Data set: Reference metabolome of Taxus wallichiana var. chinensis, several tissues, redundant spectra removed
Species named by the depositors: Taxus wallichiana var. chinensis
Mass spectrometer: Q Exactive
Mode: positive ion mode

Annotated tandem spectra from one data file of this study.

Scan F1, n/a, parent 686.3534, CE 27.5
686.351 / 0.28 "C37H52NO11+ (precursor)"
252.122 / 0.05 "C13H18NO4+"
211.116 / 0.03
210.112 / 1.00 "C11H16NO3+"
206.109 / 0.02
194.118 / 0.04 "C11H16NO2+"
169.101 / 0.02
157.101 / 0.02
143.086 / 0.03
134.097 / 0.16 "C9H12N+"
119.049 / 0.12 "C8H7O+"
107.050 / 0.04
105.070 / 0.02
91.055 / 0.63 "C7H7+"
Assignment: Ion formula C37H52NO11+; adduct and structure open. (p = 1.00)

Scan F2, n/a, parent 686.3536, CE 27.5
686.354 / 0.28 "C37H52NO11+ (precursor)"
252.123 / 0.09 "C13H18NO4+"
221.133 / 0.08 "C17H17+"
210.112 / 1.00 "C11H16NO3+"
206.109 / 0.08
195.117 / 0.03
193.102 / 0.03
192.093 / 0.03
191.086 / 0.03
179.086 / 0.04
134.096 / 0.15 "C9H12N+"
119.086 / 0.03
119.049 / 0.12 "C8H7O+"
91.055 / 0.61 "C7H7+"
Assignment: Ion formula C37H52NO11+; adduct and structure open. (p = 1.00)

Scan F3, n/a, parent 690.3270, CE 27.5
690.331 / 0.44 "C39H48NO10+ (precursor)"
227.143 / 0.04 "C16H19O+"
209.133 / 0.05 "C16H17+"
194.118 / 0.77 "C11H16NO2+"
185.133 / 0.04
169.101 / 0.06 "C13H13+"
167.085 / 0.04 "C13H11+"
157.101 / 0.06 "C12H13+"
149.060 / 0.17 "C9H9O2+"
134.097 / 0.09 "C9H12N+"
107.050 / 1.00 "C7H7O+"
105.070 / 0.05 "C8H9+"
105.034 / 0.06 "C7H5O+"
79.055 / 0.09 "C6H7+"
Assignment: Ion C39H48NO10+, likely [M+H]+ of C39H47NO10; structure open. (p = 0.98)

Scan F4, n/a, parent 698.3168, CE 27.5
698.316 / 1.00 "C37H48NO12+ (precursor)"
489.212 / 0.07 "C26H33O9+"
327.159 / 0.05 "C20H23O4+"
309.148 / 0.08 "C20H21O3+"
281.153 / 0.10 "C19H21O2+"
253.159 / 0.05 "C18H21O+"
211.148 / 0.05 "C16H19+"
210.112 / 0.82 "C11H16NO3+"
197.096 / 0.05 "C14H13O+"
157.101 / 0.05 "C12H13+"
134.096 / 0.27 "C9H12N+"
119.086 / 0.06 "C9H11+"
119.049 / 0.19 "C8H7O+"
91.055 / 0.86 "C7H7+"
Assignment: Ion C37H48NO12+, likely [M+H]+ of C37H47NO12; structure open. (p = 0.98)

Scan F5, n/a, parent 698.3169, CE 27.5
561.247 / 0.07 "C33H37O8+"
295.169 / 0.05 "C20H23O2+"
267.175 / 0.18 "C19H23O+"
249.164 / 0.05 "C19H21+"
207.117 / 0.04 "C16H15+"
189.054 / 0.42 "C11H9O3+"
183.117 / 0.09 "C14H15+"
157.101 / 0.05 "C12H13+"
147.044 / 1.00 "C9H7O2+"
133.065 / 0.05 "C9H9O+"
119.049 / 0.32 "C8H7O+"
107.086 / 0.02
105.070 / 0.06 "C8H9+"
91.055 / 0.05 "C7H7+"
Assignment: Ion C37H48NO12+, likely [M+NH4]+ of C37H44O12; structure open. Likely class: Prenol lipids. (p = 0.97)

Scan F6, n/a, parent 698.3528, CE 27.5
638.328 / 0.11
580.290 / 0.20 "C33H42NO8+"
520.269 / 0.21 "C31H38NO6+"
239.143 / 0.08 "C17H19O+"
221.132 / 0.24 "C17H17+"
206.109 / 0.09
195.117 / 0.07 "C15H15+"
194.118 / 0.23 "C11H16NO2+"
180.102 / 0.54 "C10H14NO2+"
179.086 / 0.07 "C14H11+"
149.060 / 0.21 "C9H9O2+"
120.081 / 0.15 "C8H10N+"
107.049 / 1.00 "C7H7O+"
79.055 / 0.06 "C6H7+"
Assignment: Ion C38H52NO11+, likely [M+H]+ of C38H51NO11; structure open. Likely class: Prenol lipids. (p = 0.97)

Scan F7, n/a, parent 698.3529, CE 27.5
638.329 / 0.14
578.309 / 0.05
279.174 / 0.12 "C20H23O+"
251.179 / 0.05 "C19H23+"
222.113 / 0.08 "C12H16NO3+"
209.133 / 0.05 "C16H17+"
195.116 / 0.07 "C15H15+"
180.102 / 1.00 "C10H14NO2+"
149.060 / 0.20 "C9H9O2+"
120.081 / 0.22 "C8H10N+"
119.086 / 0.06 "C9H11+"
107.050 / 0.92 "C7H7O+"
105.070 / 0.12 "C8H9+"
79.055 / 0.08 "C6H7+"
Assignment: Ion C38H52NO11+, likely [M+H]+ of C38H51NO11; structure open. Likely class: Prenol lipids. (p = 0.97)

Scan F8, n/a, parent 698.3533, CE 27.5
698.352 / 0.22 "C38H52NO11+ (precursor)"
638.331 / 0.03
222.112 / 0.09 "C12H16NO3+"
180.102 / 1.00 "C10H14NO2+"
149.060 / 0.21 "C9H9O2+"
120.081 / 0.10 "C8H10N+"
107.050 / 0.83 "C7H7O+"
105.070 / 0.06 "C8H9+"
79.055 / 0.09 "C6H7+"
Assignment: Ion C38H52NO11+, likely [M+H]+ of C38H51NO11; structure open. Likely class: Prenol lipids. (p = 0.97)

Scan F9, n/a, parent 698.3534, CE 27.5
638.334 / 0.11 "C36H48NO9+ (loss of C2H4O2)"
580.290 / 0.21 "C33H42NO8+"
520.268 / 0.33 "C28H40O9+•"
239.143 / 0.13 "C17H19O+"
221.132 / 0.29 "C17H17+"
211.148 / 0.08 "C16H19+"
206.109 / 0.20 "C16H14+•"
194.118 / 0.29 "C11H16NO2+"
180.102 / 0.49 "C10H14NO2+"
179.086 / 0.08 "C14H11+"
149.060 / 0.22 "C9H9O2+"
120.081 / 0.19 "C8H10N+"
107.050 / 1.00 "C7H7O+"
79.055 / 0.10 "C6H7+"
Assignment: Ion C38H52NO11+, likely [M+H]+ of C38H51NO11; structure open. (p = 0.95)

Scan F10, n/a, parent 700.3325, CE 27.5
640.312 / 0.31 "C35H46NO10+ (loss of C2H4O2)"
267.174 / 0.10 "C19H23O+"
226.107 / 0.87 "C11H16NO4+"
210.113 / 0.14 "C11H16NO3+"
208.097 / 0.11 "C11H14NO3+"
183.117 / 0.19 "C14H15+"
134.097 / 0.13 "C9H12N+"
131.086 / 0.12 "C10H11+"
121.101 / 0.13 "C9H13+"
119.086 / 0.32 "C9H11+"
119.049 / 0.20 "C8H7O+"
105.070 / 0.17 "C8H9+"
91.055 / 1.00 "C7H7+"
62.061 / 0.78 "C2H8NO+"
Assignment: Ion C37H50NO12+, likely [M+H]+ of C37H49NO12; structure open. (p = 0.99)

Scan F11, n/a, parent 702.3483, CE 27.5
702.348 / 0.21 "C37H52NO12+ (precursor)"
252.123 / 0.03
237.127 / 0.05 "C17H17O+"
222.103 / 0.02
210.112 / 1.00 "C11H16NO3+"
209.132 / 0.06 "C16H17+"
179.085 / 0.02
134.096 / 0.14 "C9H12N+"
119.049 / 0.13 "C8H7O+"
91.055 / 0.64 "C7H7+"
Assignment: Ion formula C37H52NO12+; adduct and structure open. (p = 0.99)

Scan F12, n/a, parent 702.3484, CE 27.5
702.348 / 0.32 "C37H52NO12+ (precursor)"
566.275 / 0.17 "C32H40NO8+"
548.263 / 0.05
524.263 / 0.10
506.253 / 0.07 "C30H36NO6+"
252.123 / 0.04 "C13H18NO4+"
237.127 / 0.08 "C17H17O+"
210.112 / 1.00 "C11H16NO3+"
209.133 / 0.09 "C16H17+"
194.109 / 0.04
181.101 / 0.04 "C14H13+"
134.097 / 0.30 "C9H12N+"
119.049 / 0.16 "C8H7O+"
91.055 / 0.73 "C7H7+"
Assignment: Ion C37H52NO12+, likely [M+H]+ of C37H51NO12; structure open. (p = 0.98)

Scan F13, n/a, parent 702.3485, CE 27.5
702.349 / 0.28 "C37H52NO12+ (precursor)"
566.276 / 0.16 "C32H40NO8+"
548.264 / 0.06
252.123 / 0.04
237.127 / 0.08 "C17H17O+"
211.112 / 0.02
210.112 / 1.00 "C11H16NO3+"
209.132 / 0.08 "C16H17+"
181.101 / 0.02
179.085 / 0.04
134.096 / 0.27 "C9H12N+"
119.049 / 0.17 "C8H7O+"
103.055 / 0.02
91.055 / 0.79 "C7H7+"
Assignment: Ion C37H52NO12+, likely [M+H]+ of C37H51NO12; structure open. (p = 0.98)

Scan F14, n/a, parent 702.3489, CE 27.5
702.348 / 1.00 "C37H52NO12+ (precursor)"
540.105 / 0.08
313.180 / 0.04 "C20H25O3+"
210.113 / 0.80 "C11H16NO3+"
194.118 / 0.14 "C11H16NO2+"
183.117 / 0.06 "C14H15+"
171.117 / 0.05 "C13H15+"
157.101 / 0.05 "C12H13+"
143.086 / 0.06 "C11H11+"
134.097 / 0.28 "C9H12N+"
119.049 / 0.19 "C8H7O+"
107.050 / 0.17 "C7H7O+"
105.071 / 0.05 "C8H9+"
91.055 / 0.97 "C7H7+"
Assignment: Ion C37H52NO12+, likely [M+H]+ of C37H51NO12; structure open. (p = 0.94)

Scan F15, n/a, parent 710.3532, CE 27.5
710.354 / 0.03 "C39H52NO11+ (precursor)"
650.331 / 0.03
267.175 / 0.04
249.163 / 0.02
194.118 / 0.07 "C11H16NO2+"
183.117 / 0.03
176.107 / 0.10 "C11H14NO+"
135.081 / 0.03
134.096 / 1.00 "C9H12N+"
131.049 / 0.03
107.086 / 0.02
107.049 / 0.04
72.045 / 0.41 "C3H6NO+"
Assignment: Ion C39H52NO11+, likely [M+H]+ of C39H51NO11; structure open. (p = 0.97)

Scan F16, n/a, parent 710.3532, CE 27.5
710.353 / 0.13 "C39H52NO11+ (precursor)"
650.331 / 0.06 "C37H48NO9+ (loss of C2H4O2)"
400.251 / 0.02
267.176 / 0.05 "C19H23O+"
249.164 / 0.03
194.118 / 0.10 "C11H16NO2+"
183.117 / 0.03
176.107 / 0.09 "C11H14NO+"
135.081 / 0.04
134.096 / 1.00 "C9H12N+"
131.049 / 0.08 "C9H7O+"
107.049 / 0.07 "C7H7O+"
103.055 / 0.02
72.045 / 0.41 "C3H6NO+"
Assignment: Ion C39H52NO11+, likely [M+H]+ of C39H51NO11; structure open. (p = 0.97)

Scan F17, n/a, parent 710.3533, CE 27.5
710.353 / 1.00 "C39H52NO11+ (precursor)"
355.191 / 0.06 "C22H27O4+"
313.180 / 0.06 "C20H25O3+"
295.170 / 0.13 "C20H23O2+"
210.113 / 0.07 "C11H16NO3+"
207.118 / 0.06 "C16H15+"
194.118 / 0.95 "C11H16NO2+"
149.060 / 0.22 "C9H9O2+"
134.097 / 0.25 "C9H12N+"
119.086 / 0.07 "C9H11+"
107.050 / 0.98 "C7H7O+"
105.070 / 0.05 "C8H9+"
91.055 / 0.09 "C7H7+"
79.055 / 0.08 "C6H7+"
Assignment: Ion C39H52NO11+, likely [M+H]+ of C39H51NO11; structure open. (p = 0.97)

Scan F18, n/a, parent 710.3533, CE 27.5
650.332 / 0.04 "C37H48NO9+ (loss of C2H4O2)"
267.175 / 0.04 "C19H23O+"
249.165 / 0.03
207.117 / 0.02
194.118 / 0.07 "C11H16NO2+"
183.117 / 0.02
176.107 / 0.09 "C11H14NO+"
134.097 / 1.00 "C9H12N+"
107.049 / 0.04
72.045 / 0.45 "C3H6NO+"
Assignment: Ion C39H52NO11+, likely [M+H]+ of C39H51NO11; structure open. (p = 0.97)

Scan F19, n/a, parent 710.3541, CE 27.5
710.353 / 0.92 "C39H52NO11+ (precursor)"
355.191 / 0.05 "C22H27O4+"
313.180 / 0.05 "C20H25O3+"
295.169 / 0.13 "C20H23O2+"
194.118 / 0.89 "C11H16NO2+"
169.102 / 0.06 "C13H13+"
149.060 / 0.18 "C9H9O2+"
143.085 / 0.05 "C11H11+"
135.080 / 0.06 "C9H11O+"
134.096 / 0.30 "C9H12N+"
119.086 / 0.06 "C9H11+"
107.049 / 1.00 "C7H7O+"
91.055 / 0.06 "C7H7+"
79.055 / 0.08 "C6H7+"
Assignment: Ion formula C39H52NO11+; adduct and structure open. (p = 0.99)

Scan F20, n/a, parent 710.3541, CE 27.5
710.353 / 0.13 "C39H52NO11+ (precursor)"
650.335 / 0.06 "C37H48NO9+ (loss of C2H4O2)"
608.322 / 0.06 "C35H46NO8+"
267.173 / 0.04
236.128 / 0.05 "C13H18NO3+"
194.118 / 0.90 "C11H16NO2+"
176.107 / 0.08 "C11H14NO+"
149.060 / 0.16 "C9H9O2+"
134.097 / 1.00 "C9H12N+"
131.049 / 0.04 "C9H7O+"
107.050 / 0.79 "C7H7O+"
105.070 / 0.04 "C8H9+"
79.055 / 0.08 "C6H7+"
72.045 / 0.30 "C3H6NO+"
Assignment: Ion C39H52NO11+, likely [M+H]+ of C39H51NO11; structure open. (p = 0.94)

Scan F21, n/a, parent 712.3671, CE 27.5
712.369 / 0.83 "C39H54NO11+ (precursor)"
652.347 / 0.18 "C37H50NO9+ (loss of C2H4O2)"
279.174 / 0.09 "C20H23O+"
261.164 / 0.10 "C20H21+"
209.133 / 0.09 "C16H17+"
195.117 / 0.13 "C15H15+"
194.118 / 0.74 "C11H16NO2+"
150.092 / 0.09 "C9H12NO+"
149.060 / 0.19 "C9H9O2+"
134.096 / 0.42 "C9H12N+"
133.101 / 0.09 "C10H13+"
119.086 / 0.11 "C9H11+"
107.050 / 1.00 "C7H7O+"
79.055 / 0.12 "C6H7+"
Assignment: Ion C39H54NO11+, likely [M+H]+ of C39H53NO11; structure open. Likely class: Prenol lipids. (p = 0.99)

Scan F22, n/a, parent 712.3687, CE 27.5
712.370 / 0.22 "C39H54NO11+ (precursor)"
652.350 / 0.13 "C37H50NO9+ (loss of C2H4O2)"
594.305 / 0.14 "C34H44NO8+"
592.327 / 0.09 "C35H46NO7+"
279.174 / 0.10 "C20H23O+"
221.133 / 0.09 "C17H17+"
195.117 / 0.09 "C15H15+"
194.118 / 0.86 "C11H16NO2+"
149.059 / 0.18 "C9H9O2+"
143.086 / 0.11 "C11H11+"
134.096 / 0.81 "C9H12N+"
119.086 / 0.12 "C9H11+"
107.049 / 1.00 "C7H7O+"
79.055 / 0.09 "C6H7+"
Assignment: Ion C39H54NO11+, likely [M+H]+ of C39H53NO11; structure open. Likely class: Prenol lipids. (p = 0.98)

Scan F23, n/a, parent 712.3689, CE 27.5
652.346 / 0.12
594.306 / 0.23 "C34H44NO8+"
534.285 / 0.41 "C32H40NO6+"
474.264 / 0.09 "C30H36NO4+"
221.132 / 0.20 "C17H17+"
211.148 / 0.09 "C16H19+"
206.108 / 0.13 "C16H14+•"
194.118 / 0.71 "C11H16NO2+"
193.102 / 0.07 "C15H13+"
179.086 / 0.07 "C14H11+"
149.060 / 0.19 "C9H9O2+"
134.096 / 0.33 "C9H12N+"
107.050 / 1.00 "C7H7O+"
79.055 / 0.09 "C6H7+"
Assignment: Ion C39H54NO11+, likely [M+H]+ of C39H53NO11; structure open. Likely class: Prenol lipids. (p = 0.96)

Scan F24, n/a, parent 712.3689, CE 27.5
712.368 / 0.08 "C39H54NO11+ (precursor)"
652.348 / 0.11 "C37H50NO9+ (loss of C2H4O2)"
592.325 / 0.04
279.175 / 0.04
236.129 / 0.06 "C13H18NO3+"
194.118 / 1.00 "C11H16NO2+"
181.101 / 0.03
149.060 / 0.17 "C9H9O2+"
143.086 / 0.03
134.096 / 0.21 "C9H12N+"
119.086 / 0.03
107.050 / 0.69 "C7H7O+"
105.070 / 0.04
79.055 / 0.06 "C6H7+"
Assignment: Ion C39H54NO11+, likely [M+H]+ of C39H53NO11; structure open. Likely class: Prenol lipids. (p = 0.96)

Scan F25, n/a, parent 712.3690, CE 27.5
712.369 / 0.07 "C39H54NO11+ (precursor)"
652.348 / 0.03
534.279 / 0.02
236.128 / 0.04
194.118 / 1.00 "C11H16NO2+"
149.060 / 0.17 "C9H9O2+"
134.096 / 0.23 "C9H12N+"
107.050 / 0.80 "C7H7O+"
105.070 / 0.03
79.055 / 0.07 "C6H7+"
Assignment: Ion C39H54NO11+, likely [M+H]+ of C39H53NO11; structure open. Likely class: Prenol lipids. (p = 0.97)

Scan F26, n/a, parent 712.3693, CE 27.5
712.369 / 0.06 "C39H54NO11+ (precursor)"
652.348 / 0.11 "C37H50NO9+ (loss of C2H4O2)"
592.325 / 0.04
297.185 / 0.04
279.174 / 0.05 "C20H23O+"
236.128 / 0.04
209.133 / 0.04
195.117 / 0.05 "C15H15+"
194.118 / 1.00 "C11H16NO2+"
149.060 / 0.15 "C9H9O2+"
134.096 / 0.34 "C9H12N+"
107.050 / 0.83 "C7H7O+"
105.070 / 0.04
79.055 / 0.07 "C6H7+"
Assignment: Ion C39H54NO11+, likely [M+H]+ of C39H53NO11; structure open. Likely class: Prenol lipids. (p = 0.99)

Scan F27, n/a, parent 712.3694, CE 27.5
712.369 / 1.00 "C39H54NO11+ (precursor)"
297.186 / 0.07 "C20H25O2+"
279.176 / 0.09 "C20H23O+"
209.133 / 0.08 "C16H17+"
195.118 / 0.10 "C15H15+"
194.118 / 0.76 "C11H16NO2+"
149.060 / 0.20 "C9H9O2+"
143.086 / 0.07 "C11H11+"
134.097 / 0.32 "C9H12N+"
131.086 / 0.10 "C10H11+"
119.086 / 0.09 "C9H11+"
107.050 / 0.92 "C7H7O+"
105.070 / 0.08 "C8H9+"
79.055 / 0.11 "C6H7+"
Assignment: Ion C39H54NO11+, likely [M+H]+ of C39H53NO11; structure open. Likely class: Prenol lipids. (p = 0.99)

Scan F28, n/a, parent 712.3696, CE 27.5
712.368 / 0.13 "C39H54NO11+ (precursor)"
652.347 / 0.07 "C37H50NO9+ (loss of C2H4O2)"
279.175 / 0.03
221.132 / 0.02
206.109 / 0.02
194.118 / 1.00 "C11H16NO2+"
149.060 / 0.13 "C9H9O2+"
134.097 / 0.13 "C9H12N+"
133.102 / 0.02
107.050 / 0.96 "C7H7O+"
79.055 / 0.09 "C6H7+"
Assignment: Ion C39H54NO11+, likely [M+H]+ of C39H53NO11; structure open. Likely class: Prenol lipids. (p = 0.97)

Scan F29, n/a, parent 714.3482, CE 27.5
552.296 / 0.27 "C32H42NO7+"
492.274 / 0.64 "C30H38NO5+"
295.170 / 0.15 "C20H23O2+"
180.102 / 0.91 "C10H14NO2+"
171.117 / 0.09 "C13H15+"
149.060 / 0.27 "C9H9O2+"
133.101 / 0.18 "C10H13+"
131.049 / 0.08 "C9H7O+"
120.081 / 0.69 "C8H10N+"
119.086 / 0.08 "C9H11+"
107.050 / 1.00 "C7H7O+"
105.070 / 0.07 "C8H9+"
91.055 / 0.08 "C7H7+"
79.055 / 0.10 "C6H7+"
Assignment: Ion C38H52NO12+, likely [M+H]+ of C38H51NO12; structure open. (p = 0.93)

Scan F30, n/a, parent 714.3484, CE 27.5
552.296 / 0.22 "C32H42NO7+"
492.274 / 0.52 "C30H38NO5+"
355.191 / 0.11 "C22H27O4+"
295.168 / 0.11
209.132 / 0.09 "C16H17+"
194.118 / 0.08 "C11H16NO2+"
180.102 / 0.78 "C10H14NO2+"
149.060 / 0.24 "C9H9O2+"
134.097 / 0.09 "C9H12N+"
133.101 / 0.18 "C10H13+"
120.081 / 0.54 "C8H10N+"
107.050 / 1.00 "C7H7O+"
105.070 / 0.08 "C8H9+"
79.055 / 0.10 "C6H7+"
Assignment: Ion C38H52NO12+, likely [M+H]+ of C38H51NO12; structure open. (p = 0.93)

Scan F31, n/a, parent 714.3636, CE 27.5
714.364 / 0.38 "C42H52NO9+ (precursor)"
656.322 / 0.73 "C39H46NO8+ (loss of C3H6O)"
221.133 / 0.07 "C17H17+"
211.149 / 0.18 "C16H19+"
206.109 / 0.06
194.118 / 0.60 "C11H16NO2+"
183.117 / 0.14 "C14H15+"
169.101 / 0.08 "C13H13+"
155.086 / 0.05 "C12H11+"
149.060 / 0.22 "C9H9O2+"
134.097 / 0.09 "C9H12N+"
107.050 / 1.00 "C7H7O+"
105.034 / 0.20 "C7H5O+"
79.055 / 0.07 "C6H7+"
Assignment: Ion C42H52NO9+, likely [M+H]+ of C42H51NO9; structure open. Likely class: Prenol lipids. (p = 0.97)

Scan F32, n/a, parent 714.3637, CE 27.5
714.363 / 0.36 "C42H52NO9+ (precursor)"
656.321 / 0.76 "C39H46NO8+ (loss of C3H6O)"
221.132 / 0.10 "C17H17+"
211.148 / 0.17 "C16H19+"
206.109 / 0.08
194.118 / 0.65 "C11H16NO2+"
183.116 / 0.11 "C14H15+"
169.101 / 0.07 "C13H13+"
149.060 / 0.19 "C9H9O2+"
143.086 / 0.02
134.097 / 0.08 "C9H12N+"
107.050 / 1.00 "C7H7O+"
105.034 / 0.23 "C7H5O+"
79.055 / 0.07 "C6H7+"
Assignment: Ion C42H52NO9+, likely [M+H]+ of C42H51NO9; structure open. Likely class: Prenol lipids. (p = 0.97)

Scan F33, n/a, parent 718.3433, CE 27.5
718.343 / 1.00 "C37H52NO13+ (precursor)"
210.113 / 0.77 "C11H16NO3+"
195.117 / 0.07 "C15H15+"
185.097 / 0.05 "C13H13O+"
169.101 / 0.06 "C13H13+"
157.101 / 0.05 "C12H13+"
153.091 / 0.07 "C9H13O2+"
147.080 / 0.05 "C10H11O+"
143.085 / 0.09 "C11H11+"
134.096 / 0.24 "C9H12N+"
131.085 / 0.05 "C10H11+"
119.086 / 0.06 "C9H11+"
119.049 / 0.16 "C8H7O+"
91.055 / 0.82 "C7H7+"
Assignment: Ion formula C37H52NO13+; adduct and structure open. (p = 0.99)
